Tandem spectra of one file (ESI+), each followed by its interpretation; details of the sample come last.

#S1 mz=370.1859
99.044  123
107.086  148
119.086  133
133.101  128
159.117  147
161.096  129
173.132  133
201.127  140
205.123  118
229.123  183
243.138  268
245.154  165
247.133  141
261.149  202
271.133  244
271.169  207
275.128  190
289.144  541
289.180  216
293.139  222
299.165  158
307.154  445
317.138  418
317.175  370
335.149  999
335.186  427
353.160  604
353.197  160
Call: C18H28NO7+; most likely C18H24O7 as [M+NH4]+. No structure assigned. tR 397 s.
Assigned peaks: 99.044 C5H7O2+ | 107.086 C8H11+ | 119.086 C9H11+ | 133.101 C10H13+ | 159.117 C12H15+ | 161.096 C11H13O+ | 173.132 C13H17+ | 201.127 C14H17O+ | 205.123 C13H17O2+ | 229.123 C15H17O2+ | 243.138 C16H19O2+ | 245.154 C16H21O2+ | 247.133 C15H19O3+ | 261.149 C16H21O3+ | 271.133 C17H19O3+ loss of CH9NO4 | 275.128 C16H19O4+ loss of C2H9NO3 | 289.144 C17H21O4+ loss of CH7NO3 | 293.139 C16H21O5+ loss of C2H7NO2 | 307.154 C17H23O5+ loss of CH5NO2 | 317.138 C18H21O5+ loss of 2 H2O + NH3 | 335.149 C18H23O6+ loss of H2O + NH3 | 353.160 C18H25O7+ loss of NH3

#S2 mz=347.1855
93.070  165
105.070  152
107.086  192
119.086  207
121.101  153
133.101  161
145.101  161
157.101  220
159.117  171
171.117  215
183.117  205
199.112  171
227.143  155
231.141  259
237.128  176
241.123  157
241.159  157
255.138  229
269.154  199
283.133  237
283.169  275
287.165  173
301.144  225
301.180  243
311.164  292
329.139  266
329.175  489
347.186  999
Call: The ion is C20H27O5+. tR 397 s.
Assigned peaks: 93.070 C7H9+ | 105.070 C8H9+ | 107.086 C8H11+ | 119.086 C9H11+ | 121.101 C9H13+ | 133.101 C10H13+ | 145.101 C11H13+ | 157.101 C12H13+ | 159.117 C12H15+ | 171.117 C13H15+ | 183.117 C14H15+ | 199.112 C14H15O+ | 227.143 C16H19O+ | 237.128 C17H17O+ | 241.123 C16H17O2+ | 241.159 C17H21O+ | 255.138 C17H19O2+ loss of C3H8O3 | 269.154 C18H21O2+ loss of C2H6O3 | 283.133 C18H19O3+ loss of C2H8O2 | 283.169 C19H23O2+ loss of CH2O2 + H2O | 287.165 C18H23O3+ loss of C2H4O2 | 301.144 C18H21O4+ loss of C2H6O | 301.180 C19H25O3+ loss of CH2O2 | 311.164 C20H23O3+ loss of 2 H2O | 329.175 C20H25O4+ loss of H2O | 347.186 C20H27O5+ precursor

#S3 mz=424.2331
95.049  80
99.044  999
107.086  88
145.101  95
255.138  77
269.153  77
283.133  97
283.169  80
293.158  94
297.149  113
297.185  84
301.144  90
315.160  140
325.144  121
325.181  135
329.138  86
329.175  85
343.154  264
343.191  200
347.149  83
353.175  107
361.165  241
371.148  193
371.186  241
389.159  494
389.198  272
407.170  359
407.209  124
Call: C22H34NO7+; most likely C22H30O7 as [M+NH4]+. No structure assigned. tR 398 s.
Assigned peaks: 95.049 C6H7O+ | 99.044 C5H7O2+ | 107.086 C8H11+ | 145.101 C11H13+ | 283.169 C19H23O2+ | 297.149 C19H21O3+ | 297.185 C20H25O2+ | 315.160 C19H23O4+ | 325.144 C20H21O4+ loss of C2H13NO3 | 325.181 C21H25O3+ loss of CH9NO4 | 329.138 C19H21O5+ loss of C3H13NO2 | 329.175 C20H25O4+ loss of C2H9NO3 | 343.154 C20H23O5+ loss of C2H11NO2 | 343.191 C21H27O4+ loss of CH7NO3 | 347.149 C19H23O6+ loss of C3H11NO | 353.175 C22H25O4+ loss of H9NO3 | 361.165 C20H25O6+ loss of C2H9NO | 371.186 C22H27O5+ loss of 2 H2O + NH3

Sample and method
Source given for the study: environmental samples
Acquired on: Q Exactive
Study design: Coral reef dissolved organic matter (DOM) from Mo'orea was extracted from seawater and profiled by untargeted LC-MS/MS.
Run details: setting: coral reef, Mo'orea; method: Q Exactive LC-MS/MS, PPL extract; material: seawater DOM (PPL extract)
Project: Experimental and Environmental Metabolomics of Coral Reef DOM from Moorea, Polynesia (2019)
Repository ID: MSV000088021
